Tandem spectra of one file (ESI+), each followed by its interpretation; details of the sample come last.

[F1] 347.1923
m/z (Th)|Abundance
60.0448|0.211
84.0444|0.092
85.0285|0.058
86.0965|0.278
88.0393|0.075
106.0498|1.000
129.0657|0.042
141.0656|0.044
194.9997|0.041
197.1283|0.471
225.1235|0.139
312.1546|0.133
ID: Likely formula C14H23N3O6 ([M+NH4]+, ion C14H27N4O6+). (p = 0.99). Observed at 66 s.
Chance of each structure: 0.05 Gln-Ile-Ser, CCC(C)C(NC(=O)C(N)CCC(N)=O)C(=O)NC(CO)C(=O)O as [M+H]+; 0.05 Gln-Leu-Ser, CC(C)CC(NC(=O)C(N)CCC(N)=O)C(=O)NC(CO)C(=O)O as [M+H]+; 0.04 CC(C)CC(NC(=O)C1CCC(=O)N1)C(=O)NC(CO)C(=O)O as [M+NH4]+ (in silico); 0.86 other
Annotated peaks: 312.1546 C14H22N3O5+ (loss of H2O + NH3); 225.1235 C11H17N2O3+ (loss of C3H10N2O3); 197.1283 C10H17N2O2+ (loss of C4H10N2O4); 141.0656 C6H9N2O2+; 129.0657 C5H9N2O2+; 106.0498 C3H8NO3+; 88.0393 C3H6NO2+; 86.0965 C5H12N+; 85.0285 C4H5O2+; 84.0444 C4H6NO+; 60.0448 C2H6NO+

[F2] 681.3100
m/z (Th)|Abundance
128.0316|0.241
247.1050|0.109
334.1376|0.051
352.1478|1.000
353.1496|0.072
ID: Not annotated. Observed at 68 s.

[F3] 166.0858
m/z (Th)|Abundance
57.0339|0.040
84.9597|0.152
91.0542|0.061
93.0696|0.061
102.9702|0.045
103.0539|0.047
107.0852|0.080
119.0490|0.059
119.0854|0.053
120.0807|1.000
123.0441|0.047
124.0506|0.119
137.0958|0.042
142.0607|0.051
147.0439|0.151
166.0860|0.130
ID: Likely formula C9H11NO2 ([M+H]+, ion C9H12NO2+). (p = 0.91). Observed at 61 s.
Chance of each structure for C9H11NO2 [M+H]+: 0.19 Phenylalanine, NC(Cc1ccccc1)C(=O)O; 0.81 other
Annotated peaks: 166.0860 C9H12NO2+ precursor; 123.0441 C7H7O2+ (loss of C2H5N); 120.0807 C8H10N+ (loss of CH2O2); 119.0490 C8H7O+ (loss of CH5NO); 107.0852 C8H11+ (loss of CHNO2); 103.0539 C8H7+ (loss of CH5NO2); 93.0696 C7H9+ (loss of C2H3NO2); 91.0542 C7H7+ (loss of C2H5NO2); 57.0339 C3H5O+ (loss of C6H7NO)

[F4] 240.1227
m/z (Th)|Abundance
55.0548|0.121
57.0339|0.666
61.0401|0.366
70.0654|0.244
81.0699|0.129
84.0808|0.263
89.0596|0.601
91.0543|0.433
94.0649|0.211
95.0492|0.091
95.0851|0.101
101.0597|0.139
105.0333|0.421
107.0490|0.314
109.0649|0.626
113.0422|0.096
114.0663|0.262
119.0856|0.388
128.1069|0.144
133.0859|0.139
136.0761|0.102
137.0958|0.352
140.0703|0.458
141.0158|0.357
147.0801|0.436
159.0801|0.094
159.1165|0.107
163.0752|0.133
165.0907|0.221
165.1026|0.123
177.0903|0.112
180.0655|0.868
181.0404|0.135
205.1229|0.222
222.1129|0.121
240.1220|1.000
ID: The ion is C12H18NO4+. (p = 0.99). Observed at 60 s.
Annotated peaks: 240.1220 C12H18NO4+ precursor; 222.1129 C12H16NO3+ (loss of H2O); 180.0655 C9H10NO3+ (loss of C3H8O); 177.0903 C11H13O2+ (loss of CH5NO2); 165.0907 C10H13O2+ (loss of C2H5NO2); 163.0752 C10H11O2+ (loss of C2H7NO2); 159.0801 C11H11O+ (loss of CH7NO3); 147.0801 C10H11O+ (loss of C2H7NO3); 140.0703 C7H10NO2+ (loss of C5H8O2); 137.0958 C9H13O+ (loss of C3H5NO3); 136.0761 C8H10NO+ (loss of C4H8O3); 133.0859 C6H13O3+ (loss of C6H5NO); 128.1069 C7H14NO+ (loss of C5H4O3); 119.0856 C9H11+ (loss of C3H7NO4); 109.0649 C7H9O+ (loss of C5H9NO3); 107.0490 C7H7O+ (loss of C5H11NO3); 105.0333 C7H5O+ (loss of C5H13NO3); 101.0597 C5H9O2+ (loss of C7H9NO2); 95.0851 C7H11+ (loss of C5H7NO4); 95.0492 C6H7O+ (loss of C6H11NO3); 94.0649 C6H8N+ (loss of C6H10O4); 91.0543 C7H7+ (loss of C5H11NO4); 89.0596 C4H9O2+ (loss of C8H9NO2); 84.0808 C5H10N+ (loss of C7H8O4); 81.0699 C6H9+ (loss of C6H9NO4); 70.0654 C4H8N+ (loss of C8H10O4); 57.0339 C3H5O+ (loss of C9H13NO3); 55.0548 C4H7+ (loss of C8H11NO4)

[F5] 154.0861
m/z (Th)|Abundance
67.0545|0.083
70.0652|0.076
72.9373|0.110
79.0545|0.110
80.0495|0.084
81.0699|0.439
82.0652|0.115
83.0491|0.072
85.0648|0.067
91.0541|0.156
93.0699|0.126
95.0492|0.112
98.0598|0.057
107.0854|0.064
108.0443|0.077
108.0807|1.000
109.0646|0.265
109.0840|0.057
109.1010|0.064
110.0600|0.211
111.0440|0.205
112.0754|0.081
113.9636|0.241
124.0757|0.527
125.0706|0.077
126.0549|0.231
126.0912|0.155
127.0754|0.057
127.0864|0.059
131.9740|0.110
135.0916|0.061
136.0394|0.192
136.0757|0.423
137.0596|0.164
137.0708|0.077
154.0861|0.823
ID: The ion is C8H12NO2+. (p = 0.98). Observed at 65 s.
Annotated peaks: 154.0861 C8H12NO2+ precursor; 137.0596 C8H9O2+ (loss of NH3); 136.0757 C8H10NO+ (loss of H2O); 127.0754 C7H11O2+ (loss of HCN); 126.0912 C7H12NO+ (loss of CO); 126.0549 C6H8NO2+ (loss of C2H4); 124.0757 C7H10NO+ (loss of CH2O); 112.0754 C6H10NO+ (loss of C2H2O); 111.0440 C6H7O2+ (loss of C2H5N); 110.0600 C6H8NO+ (loss of C2H4O); 109.0646 C7H9O+ (loss of CH3NO); 108.0807 C7H10N+ (loss of CH2O2); 108.0443 C6H6NO+ (loss of C2H6O); 98.0598 C5H8NO+ (loss of C3H4O); 95.0492 C6H7O+ (loss of C2H5NO); 93.0699 C7H9+ (loss of CH3NO2); 91.0541 C7H7+ (loss of CH5NO2); 85.0648 C5H9O+ (loss of C3H3NO); 83.0491 C5H7O+ (loss of C3H5NO); 82.0652 C5H8N+ (loss of C3H4O2); 81.0699 C6H9+ (loss of C2H3NO2); 80.0495 C5H6N+ (loss of C3H6O2); 79.0545 C6H7+ (loss of C2H5NO2); 70.0652 C4H8N+ (loss of C4H4O2); 67.0545 C5H7+ (loss of C3H5NO2)

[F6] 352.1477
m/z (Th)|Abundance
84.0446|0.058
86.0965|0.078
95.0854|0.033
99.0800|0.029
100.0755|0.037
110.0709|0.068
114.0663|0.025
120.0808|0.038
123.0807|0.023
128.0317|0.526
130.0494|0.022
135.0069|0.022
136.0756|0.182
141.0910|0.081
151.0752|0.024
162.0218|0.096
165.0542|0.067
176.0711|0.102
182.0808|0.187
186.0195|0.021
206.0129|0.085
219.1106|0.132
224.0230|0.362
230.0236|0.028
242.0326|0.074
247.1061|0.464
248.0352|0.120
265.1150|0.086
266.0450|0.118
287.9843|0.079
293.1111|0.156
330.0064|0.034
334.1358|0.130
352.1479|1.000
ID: Likely formula C14H23N3O6 ([M+Na]+, ion C14H23N3NaO6+). (p = 0.92). Observed at 62 s.
Annotated peaks: 352.1479 C14H23N3NaO6+ precursor; 334.1358 C14H21N3NaO5+ (loss of H2O); 293.1111 C12H18N2NaO5+ (loss of C2H5NO); 265.1150 C11H18N2NaO4+ (loss of C3H5NO2); 247.1061 C11H16N2NaO3+ (loss of C3H7NO3); 219.1106 C10H16N2NaO2+ (loss of C4H7NO4); 182.0808 C9H12NO3+ (loss of C5H11N2NaO3); 176.0711 C10H10NO2+ (loss of C4H13N2NaO4); 165.0542 C9H9O3+ (loss of C5H14N3NaO3); 151.0752 C9H11O2+; 141.0910 C8H13O2+; 136.0756 C8H10NO+; 130.0494 C5H8NO3+; 128.0317 C3H7NNaO3+; 123.0807 C8H11O+; 120.0808 C8H10N+; 114.0663 C4H8N3O+; 110.0709 C5H8N3+; 100.0755 C5H10NO+; 99.0800 C6H11O+; 95.0854 C7H11+; 86.0965 C5H12N+; 84.0446 C4H6NO+

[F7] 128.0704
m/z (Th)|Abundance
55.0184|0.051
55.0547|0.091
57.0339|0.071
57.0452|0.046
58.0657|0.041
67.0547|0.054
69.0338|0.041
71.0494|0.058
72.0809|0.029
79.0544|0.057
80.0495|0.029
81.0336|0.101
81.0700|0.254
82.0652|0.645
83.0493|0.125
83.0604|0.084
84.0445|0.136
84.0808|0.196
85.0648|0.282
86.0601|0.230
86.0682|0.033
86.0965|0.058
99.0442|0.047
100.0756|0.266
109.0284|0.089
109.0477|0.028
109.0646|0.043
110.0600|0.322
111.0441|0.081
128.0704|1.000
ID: The ion is C6H10NO2+. (p = 0.99). Observed at 67 s.
Annotated peaks: 128.0704 C6H10NO2+ precursor; 111.0441 C6H7O2+ (loss of NH3); 110.0600 C6H8NO+ (loss of H2O); 100.0756 C5H10NO+ (loss of CO); 99.0442 C5H7O2+ (loss of CH3N); 86.0601 C4H8NO+ (loss of C2H2O); 85.0648 C5H9O+ (loss of HNCO); 84.0808 C5H10N+ (loss of CO2); 84.0445 C4H6NO+ (loss of C2H4O); 83.0493 C5H7O+ (loss of CH3NO); 82.0652 C5H8N+ (loss of CH2O2); 81.0336 C5H5O+ (loss of CH5NO); 80.0495 C5H6N+ (loss of CH4O2); 72.0809 C4H10N+ (loss of C2O2); 71.0494 C4H7O+ (loss of C2H3NO); 69.0338 C4H5O+ (loss of C2H5NO); 67.0547 C5H7+ (loss of CH3NO2); 58.0657 C3H8N+ (loss of C3H2O2); 57.0339 C3H5O+ (loss of C3H5NO); 55.0547 C4H7+ (loss of C2H3NO2); 55.0184 C3H3O+ (loss of C3H7NO)

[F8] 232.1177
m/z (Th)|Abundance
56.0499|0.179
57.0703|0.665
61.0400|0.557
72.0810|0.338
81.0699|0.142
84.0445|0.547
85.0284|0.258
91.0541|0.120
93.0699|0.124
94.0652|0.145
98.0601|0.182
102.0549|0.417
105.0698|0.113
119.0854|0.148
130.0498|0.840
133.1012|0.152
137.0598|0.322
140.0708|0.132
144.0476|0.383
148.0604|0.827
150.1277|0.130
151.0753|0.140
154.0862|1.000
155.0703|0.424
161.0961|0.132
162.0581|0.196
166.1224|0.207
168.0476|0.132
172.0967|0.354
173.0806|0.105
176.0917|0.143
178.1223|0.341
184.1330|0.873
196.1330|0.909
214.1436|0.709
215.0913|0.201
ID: The ion is C10H18NO5+. (p = 0.99). Observed at 70 s.
Annotated peaks: 215.0913 C10H15O5+ (loss of NH3); 176.0917 C7H14NO4+ (loss of C3H4O); 173.0806 C8H13O4+ (loss of C2H5NO); 172.0967 C8H14NO3+ (loss of C2H4O2); 155.0703 C8H11O3+ (loss of C2H7NO2); 154.0862 C8H12NO2+ (loss of C2H6O3); 151.0753 C9H11O2+ (loss of CH7NO3); 148.0604 C5H10NO4+ (loss of C5H8O); 140.0708 C7H10NO2+ (loss of C3H8O3); 137.0598 C8H9O2+ (loss of C2H9NO3); 130.0498 C5H8NO3+ (loss of C5H10O2); 119.0854 C9H11+ (loss of CH7NO5); 105.0698 C8H9+ (loss of C2H9NO5); 102.0549 C4H8NO2+ (loss of C6H10O3); 98.0601 C5H8NO+ (loss of C5H10O4); 94.0652 C6H8N+ (loss of C4H10O5); 93.0699 C7H9+ (loss of C3H9NO5); 91.0541 C7H7+ (loss of C3H11NO5); 85.0284 C4H5O2+ (loss of C6H13NO3); 84.0445 C4H6NO+ (loss of C6H12O4); 81.0699 C6H9+ (loss of C4H9NO5); 72.0810 C4H10N+ (loss of C6H8O5); 57.0703 C4H9+ (loss of C6H9NO5); 56.0499 C3H6N+ (loss of C7H12O5)

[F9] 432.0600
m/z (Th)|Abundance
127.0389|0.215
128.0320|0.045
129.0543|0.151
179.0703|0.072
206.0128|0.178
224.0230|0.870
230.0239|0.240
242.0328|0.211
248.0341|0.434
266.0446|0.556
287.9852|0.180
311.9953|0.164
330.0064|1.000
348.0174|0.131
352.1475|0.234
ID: No annotation. Observed at 69 s.

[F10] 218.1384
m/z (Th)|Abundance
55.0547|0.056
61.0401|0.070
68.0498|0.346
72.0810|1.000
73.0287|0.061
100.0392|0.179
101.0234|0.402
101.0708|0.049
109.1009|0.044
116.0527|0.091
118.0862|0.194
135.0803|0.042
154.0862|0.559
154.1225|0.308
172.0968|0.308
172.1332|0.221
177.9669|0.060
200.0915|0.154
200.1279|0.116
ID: The ion is C10H20NO4+. Likely class: Carboxylic acids and derivatives. (p = 1.00). Observed at 60 s.
Annotated peaks: 200.1279 C10H18NO3+ (loss of H2O); 172.1332 C9H18NO2+ (loss of CH2O2); 172.0968 C8H14NO3+ (loss of C2H6O); 154.1225 C9H16NO+ (loss of CH2O2 + H2O); 154.0862 C8H12NO2+ (loss of C2H8O2); 135.0803 C9H11O+ (loss of CH9NO3); 118.0862 C5H12NO2+ (loss of C5H8O2); 109.1009 C8H13+ (loss of C2H7NO4); 101.0234 C4H5O3+ (loss of C6H15NO); 100.0392 C4H6NO2+ (loss of C6H14O2); 73.0287 C3H5O2+ (loss of C7H15NO2); 72.0810 C4H10N+ (loss of C6H10O4); 68.0498 C4H6N+ (loss of C6H14O4); 55.0547 C4H7+ (loss of C6H13NO4)

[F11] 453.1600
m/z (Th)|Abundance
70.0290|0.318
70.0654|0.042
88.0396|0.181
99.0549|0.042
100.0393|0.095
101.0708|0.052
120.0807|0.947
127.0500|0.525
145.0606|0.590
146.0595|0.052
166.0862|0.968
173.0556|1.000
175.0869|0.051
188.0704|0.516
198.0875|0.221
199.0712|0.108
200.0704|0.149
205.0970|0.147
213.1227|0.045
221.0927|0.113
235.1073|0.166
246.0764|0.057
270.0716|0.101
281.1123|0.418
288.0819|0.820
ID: Likely formula C19H24N4O9 ([M+H]+, ion C19H25N4O9+). (p = 0.98). Observed at 62 s.
Chance of each structure for C19H24N4O9 [M+H]+: 0.07 NCC(=O)NC(CC(=O)O)C(=O)NC(CC(=O)O)C(=O)NC(Cc1ccccc1)C(=O)O (in silico); 0.04 NC(CC(=O)O)C(=O)NCC(=O)NC(CC(=O)O)C(=O)NC(Cc1ccccc1)C(=O)O (in silico); 0.89 other
Annotated peaks: 288.0819 C10H14N3O7+ (loss of C9H11NO2); 281.1123 C13H17N2O5+ (loss of C6H8N2O4); 270.0716 C10H12N3O6+ (loss of C9H13NO3); 246.0764 C13H12NO4+; 235.1073 C12H15N2O3+; 221.0927 C11H13N2O3+; 213.1227 C10H17N2O3+; 205.0970 C11H13N2O2+; 200.0704 C12H10NO2+; 199.0712 C8H11N2O4+; 198.0875 C8H12N3O3+; 188.0704 C11H10NO2+; 175.0869 C10H11N2O+; 173.0556 C6H9N2O4+; 166.0862 C9H12NO2+; 146.0595 C9H8NO+; 145.0606 C5H9N2O3+; 127.0500 C5H7N2O2+; 120.0807 C8H10N+; 101.0708 C4H9N2O+; 100.0393 C4H6NO2+; 99.0549 C4H7N2O+; 88.0396 C3H6NO2+; 70.0654 C4H8N+; 70.0290 C3H4NO+

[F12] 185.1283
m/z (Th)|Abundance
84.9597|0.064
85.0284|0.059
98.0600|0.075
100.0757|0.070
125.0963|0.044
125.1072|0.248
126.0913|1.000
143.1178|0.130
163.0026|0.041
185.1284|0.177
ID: The ion is C9H17N2O2+. (p = 1.00). Observed at 65 s.
Annotated peaks: 185.1284 C9H17N2O2+ precursor; 143.1178 C7H15N2O+ (loss of C2H2O); 126.0913 C7H12NO+ (loss of C2H5NO); 125.1072 C7H13N2+ (loss of C2H4O2); 125.0963 C8H13O+ (loss of CH4N2O); 100.0757 C5H10NO+ (loss of C4H7NO); 98.0600 C5H8NO+ (loss of C4H9NO); 85.0284 C4H5O2+ (loss of C5H12N2)

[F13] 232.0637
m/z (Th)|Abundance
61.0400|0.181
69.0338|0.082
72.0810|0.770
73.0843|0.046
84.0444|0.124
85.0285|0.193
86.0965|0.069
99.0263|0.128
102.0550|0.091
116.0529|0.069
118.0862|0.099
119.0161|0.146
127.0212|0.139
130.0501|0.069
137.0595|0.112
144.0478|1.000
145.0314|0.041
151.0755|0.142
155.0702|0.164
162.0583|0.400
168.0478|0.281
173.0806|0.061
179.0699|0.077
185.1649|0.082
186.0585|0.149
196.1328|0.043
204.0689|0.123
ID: The ion is C9H14NO4S+. Likely class: Carboxylic acids and derivatives. (p = 0.93). Observed at 59 s.
Chance of each structure for C9H15NO5S [M+H-H2O]+: 0.07 CC(=O)NC(CSCC(C)C(=O)O)C(=O)O; 0.03 CC(=O)NC(CSCCCC(=O)O)C(=O)O (in silico); 0.90 other
Annotated peaks: 204.0689 C8H14NO3S+ (loss of CO); 186.0585 C8H12NO2S+ (loss of CH2O2); 173.0806 C8H13O4+ (loss of CHNS); 168.0478 C8H10NOS+ (loss of CH2O2 + H2O); 162.0583 C6H12NO2S+ (loss of C3H2O2); 155.0702 C8H11O3+ (loss of CH3NOS); 151.0755 C9H11O2+ (loss of H3NO2S); 145.0314 C6H9O2S+ (loss of C3H5NO2); 144.0478 C6H10NOS+ (loss of C3H4O3); 137.0595 C8H9O2+ (loss of CH5NO2S); 130.0501 C5H8NO3+ (loss of C4H6OS); 127.0212 C6H7OS+ (loss of C3H7NO3); 119.0161 C4H7O2S+ (loss of C5H7NO2); 118.0862 C5H12NO2+ (loss of C4H2O2S); 116.0529 C5H10NS+ (loss of C4H4O4); 102.0550 C4H8NO2+ (loss of C5H6O2S); 99.0263 C5H7S+ (loss of C4H7NO4); 86.0965 C5H12N+ (loss of C4H2O4S); 85.0285 C4H5O2+ (loss of C5H9NO2S); 84.0444 C4H6NO+ (loss of C5H8O3S); 72.0810 C4H10N+ (loss of C5H4O4S); 69.0338 C4H5O+ (loss of C5H9NO3S)

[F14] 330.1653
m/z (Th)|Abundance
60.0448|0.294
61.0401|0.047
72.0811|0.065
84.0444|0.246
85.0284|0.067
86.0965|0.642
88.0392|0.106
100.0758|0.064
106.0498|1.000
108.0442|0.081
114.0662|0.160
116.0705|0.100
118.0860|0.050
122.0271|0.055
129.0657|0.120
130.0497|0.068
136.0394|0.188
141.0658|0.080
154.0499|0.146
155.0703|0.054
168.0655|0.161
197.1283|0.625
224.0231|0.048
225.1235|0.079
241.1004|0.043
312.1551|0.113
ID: The ion is C14H24N3O6+. (p = 0.97). Observed at 60 s.
Annotated peaks: 312.1551 C14H22N3O5+ (loss of H2O); 225.1235 C11H17N2O3+ (loss of C3H7NO3); 197.1283 C10H17N2O2+ (loss of C4H7NO4); 168.0655 C8H10NO3+ (loss of C6H14N2O3); 155.0703 C8H11O3+ (loss of C6H13N3O3); 154.0499 C7H8NO3+ (loss of C7H16N2O3); 141.0658 C6H9N2O2+ (loss of C8H15NO4); 136.0394 C7H6NO2+ (loss of C7H18N2O4); 130.0497 C5H8NO3+; 129.0657 C5H9N2O2+; 118.0860 C5H12NO2+; 116.0705 C5H10NO2+; 114.0662 C4H8N3O+; 108.0442 C6H6NO+; 106.0498 C3H8NO3+; 100.0758 C5H10NO+; 88.0392 C3H6NO2+; 86.0965 C5H12N+; 85.0284 C4H5O2+; 84.0444 C4H6NO+; 72.0811 C4H10N+; 60.0448 C2H6NO+

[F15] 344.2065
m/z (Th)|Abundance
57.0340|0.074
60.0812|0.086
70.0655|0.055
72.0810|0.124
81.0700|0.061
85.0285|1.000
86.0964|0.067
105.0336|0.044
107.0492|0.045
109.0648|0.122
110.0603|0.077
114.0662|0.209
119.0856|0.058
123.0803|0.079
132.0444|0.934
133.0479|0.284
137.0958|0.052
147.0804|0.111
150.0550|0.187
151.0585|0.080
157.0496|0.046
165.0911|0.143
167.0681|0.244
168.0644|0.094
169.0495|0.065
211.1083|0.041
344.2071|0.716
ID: Level 3: CAR 10:2;O2 | C17H29NO6 | [M+H]+. Observed at 58 s.
Annotated peaks: 344.2071 C17H30NO6+ precursor; 169.0495 C8H9O4+ (loss of C9H21NO2); 165.0911 C10H13O2+ (loss of C7H17NO4); 157.0496 C7H9O4+ (loss of C10H21NO2); 150.0550 C8H8NO2+ (loss of C9H22O4); 147.0804 C10H11O+ (loss of C7H19NO5); 137.0958 C9H13O+; 132.0444 C8H6NO+; 123.0803 C8H11O+; 119.0856 C9H11+; 110.0603 C6H8NO+; 109.0648 C7H9O+; 107.0492 C7H7O+; 105.0336 C7H5O+; 86.0964 C5H12N+; 85.0285 C4H5O2+; 81.0700 C6H9+; 72.0810 C4H10N+; 70.0655 C4H8N+; 60.0812 C3H10N+; 57.0340 C3H5O+

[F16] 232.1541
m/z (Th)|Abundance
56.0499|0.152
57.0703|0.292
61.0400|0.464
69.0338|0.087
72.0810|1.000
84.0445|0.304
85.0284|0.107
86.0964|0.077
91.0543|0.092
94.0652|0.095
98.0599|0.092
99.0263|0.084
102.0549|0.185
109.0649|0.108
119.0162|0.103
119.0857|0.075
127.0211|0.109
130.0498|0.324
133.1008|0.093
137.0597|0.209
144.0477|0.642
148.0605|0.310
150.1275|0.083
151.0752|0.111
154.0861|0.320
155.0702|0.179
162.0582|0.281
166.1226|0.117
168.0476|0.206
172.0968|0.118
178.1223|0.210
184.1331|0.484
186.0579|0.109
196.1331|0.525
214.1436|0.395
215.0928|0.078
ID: The ion is C11H22NO4+. (p = 0.99). Observed at 68 s.
Annotated peaks: 214.1436 C11H20NO3+ (loss of H2O); 196.1331 C11H18NO2+ (loss of 2 H2O); 184.1331 C10H18NO2+ (loss of CH4O2); 178.1223 C11H16NO+ (loss of 3 H2O); 172.0968 C8H14NO3+ (loss of C3H8O); 166.1226 C10H16NO+ (loss of CH6O3); 155.0702 C8H11O3+ (loss of C3H11NO); 154.0861 C8H12NO2+ (loss of C3H10O2); 151.0752 C9H11O2+ (loss of C2H11NO2); 150.1275 C10H16N+ (loss of CH6O4); 148.0605 C5H10NO4+ (loss of C6H12); 137.0597 C8H9O2+ (loss of C3H13NO2); 133.1008 C10H13+ (loss of CH9NO4); 130.0498 C5H8NO3+ (loss of C6H14O); 119.0857 C9H11+ (loss of C2H11NO4); 109.0649 C7H9O+ (loss of C4H13NO3); 102.0549 C4H8NO2+ (loss of C7H14O2); 98.0599 C5H8NO+ (loss of C6H14O3); 94.0652 C6H8N+ (loss of C5H14O4); 91.0543 C7H7+ (loss of C4H15NO4); 86.0964 C5H12N+ (loss of C6H10O4); 85.0284 C4H5O2+ (loss of C7H17NO2); 84.0445 C4H6NO+ (loss of C7H16O3); 72.0810 C4H10N+ (loss of C7H12O4); 69.0338 C4H5O+ (loss of C7H17NO3); 57.0703 C4H9+ (loss of C7H13NO4); 56.0499 C3H6N+ (loss of C8H16O4)

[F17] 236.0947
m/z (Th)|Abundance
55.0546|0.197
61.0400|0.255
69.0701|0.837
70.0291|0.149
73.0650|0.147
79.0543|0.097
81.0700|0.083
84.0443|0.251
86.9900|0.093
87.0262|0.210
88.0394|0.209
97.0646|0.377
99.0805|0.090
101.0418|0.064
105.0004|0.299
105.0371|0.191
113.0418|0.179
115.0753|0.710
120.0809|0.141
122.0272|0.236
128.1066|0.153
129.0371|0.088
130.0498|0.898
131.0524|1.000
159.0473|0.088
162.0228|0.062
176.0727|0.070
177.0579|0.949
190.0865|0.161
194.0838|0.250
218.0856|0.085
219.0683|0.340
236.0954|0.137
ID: Likely formula C9H17NO4S ([M+H]+, ion C9H18NO4S+). Likely class: Carboxylic acids and derivatives. (p = 0.99). Observed at 61 s.
Chance of each structure for C9H17NO4S [M+H]+: 0.38 6-(2-amino-2-carboxyethyl)sulfanylhexanoic acid, NC(CSCCCCCC(=O)O)C(=O)O; 0.62 other
Annotated peaks: 236.0954 C9H18NO4S+ precursor; 219.0683 C9H15O4S+ (loss of NH3); 194.0838 C7H16NO3S+ (loss of C2H2O); 177.0579 C7H13O3S+ (loss of C2H5NO); 162.0228 C5H8NO3S+ (loss of C4H10O); 159.0473 C7H11O2S+ (loss of C2H7NO2); 131.0524 C6H11OS+ (loss of C3H7NO3); 130.0498 C5H8NO3+ (loss of C4H10OS); 129.0371 C6H9OS+ (loss of C3H9NO3); 128.1066 C7H14NO+ (loss of C2H4O3S); 122.0272 C3H8NO2S+ (loss of C6H10O2); 120.0809 C8H10N+ (loss of CH8O4S); 115.0753 C6H11O2+ (loss of C3H7NO2S); 113.0418 C6H9S+ (loss of C3H9NO4); 105.0371 C4H9OS+ (loss of C5H9NO3); 105.0004 C3H5O2S+ (loss of C6H13NO2); 101.0418 C5H9S+ (loss of C4H9NO4); 99.0805 C6H11O+ (loss of C3H7NO3S); 97.0646 C6H9O+ (loss of C3H9NO3S); 88.0394 C3H6NO2+ (loss of C6H12O2S); 87.0262 C4H7S+ (loss of C5H11NO4); 86.9900 C3H3OS+ (loss of C6H15NO3); 84.0443 C4H6NO+ (loss of C5H12O3S); 81.0700 C6H9+ (loss of C3H9NO4S); 79.0543 C6H7+ (loss of C3H11NO4S); 73.0650 C4H9O+ (loss of C5H9NO3S); 70.0291 C3H4NO+ (loss of C6H14O3S); 69.0701 C5H9+ (loss of C4H9NO4S); 55.0546 C4H7+ (loss of C5H11NO4S)

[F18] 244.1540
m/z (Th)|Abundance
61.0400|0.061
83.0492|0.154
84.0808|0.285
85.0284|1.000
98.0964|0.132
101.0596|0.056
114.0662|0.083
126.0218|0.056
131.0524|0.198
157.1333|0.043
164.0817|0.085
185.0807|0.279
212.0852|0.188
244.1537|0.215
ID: Level 3: CAR 5:1 | C12H21NO4 | [M+H]+. Observed at 62 s.
Annotated peaks: 244.1537 C12H22NO4+ precursor; 185.0807 C9H13O4+ (loss of C3H9N); 101.0596 C5H9O2+ (loss of C7H13NO2); 98.0964 C6H12N+ (loss of C6H10O4); 85.0284 C4H5O2+ (loss of C8H17NO2); 84.0808 C5H10N+ (loss of C7H12O4); 83.0492 C5H7O+ (loss of C7H15NO3)

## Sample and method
Sample origin: Homo sapiens
Mass spectrometer: Q Exactive
Preparation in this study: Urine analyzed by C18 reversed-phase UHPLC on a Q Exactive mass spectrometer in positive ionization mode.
Sample: clinical group: healthy; material: urine; method: C18 RP-UHPLC positive mode, Q Exactive
Project: SEED Grants - - Urine
Accession: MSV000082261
